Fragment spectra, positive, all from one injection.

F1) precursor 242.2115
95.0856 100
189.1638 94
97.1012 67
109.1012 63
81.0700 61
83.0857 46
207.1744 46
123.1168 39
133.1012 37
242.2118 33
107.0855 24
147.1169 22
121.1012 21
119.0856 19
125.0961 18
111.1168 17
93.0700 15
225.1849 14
Composition C14H28NO2+; not identified further. Confidence 1.00. tR 9.7 min.
Peak formulas, by exact mass: 242.2118 precursor | 225.1849 C14H25O2+ (loss of NH3) | 207.1744 C14H23O+ (loss of H2O + NH3) | 189.1638 C14H21+ (loss of 2 H2O + NH3) | 147.1169 C11H15+ (loss of C3H13NO2) | 133.1012 C10H13+ | 125.0961 C8H13O+ | 123.1168 C9H15+ | 121.1012 C9H13+ | 119.0856 C9H11+ | 111.1168 C8H15+ | 109.1012 C8H13+ | 107.0855 C8H11+ | 97.1012 C7H13+ | 95.0856 C7H11+ | 93.0700 C7H9+ | 83.0857 C6H11+ | 81.0700 C6H9+

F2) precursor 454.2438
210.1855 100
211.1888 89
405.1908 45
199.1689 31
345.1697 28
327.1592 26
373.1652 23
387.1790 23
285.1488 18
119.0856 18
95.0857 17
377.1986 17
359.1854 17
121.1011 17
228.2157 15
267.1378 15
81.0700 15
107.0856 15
Composition C23H36NO8+; not identified further. Confidence 1.00. tR 9.7 min.
Peak formulas, by exact mass: 405.1908 C22H29O7+ (loss of CH7NO) | 373.1652 C21H25O6+ (loss of C2H11NO2) | 359.1854 C21H27O5+ (loss of C2H9NO3) | 345.1697 C20H25O5+ | 327.1592 C20H23O4+ | 210.1855 C13H24NO+ | 199.1689 C12H23O2+ | 121.1011 C9H13+ | 119.0856 C9H11+ | 107.0856 C8H11+ | 95.0857 C7H11+ | 81.0700 C6H9+

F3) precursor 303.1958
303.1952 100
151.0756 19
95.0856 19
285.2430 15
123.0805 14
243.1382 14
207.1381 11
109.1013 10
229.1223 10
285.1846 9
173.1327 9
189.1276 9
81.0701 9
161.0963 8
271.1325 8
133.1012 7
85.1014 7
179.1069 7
Composition C19H27O3+; not identified further. Confidence 1.00. tR 9.8 min.
Peak formulas, by exact mass: 303.1952 precursor | 285.1846 C19H25O2+ (loss of H2O) | 243.1382 C16H19O2+ (loss of C3H8O) | 229.1223 C15H17O2+ (loss of C4H10O) | 207.1381 C13H19O2+ (loss of C6H8O) | 189.1276 C13H17O+ | 179.1069 C11H15O2+ | 173.1327 C13H17+ | 161.0963 C11H13O+ | 151.0756 C9H11O2+ | 133.1012 C10H13+ | 123.0805 C8H11O+ | 109.1013 C8H13+ | 95.0856 C7H11+ | 85.1014 C6H13+ | 81.0701 C6H9+

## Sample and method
Source given for the study: Ocean Environmental Samples
MS platform: Q Exactive
Method: Q Exactive LC-MS
Dataset: 220420 PlumesBlooms EnvMetabOrbi
Accession: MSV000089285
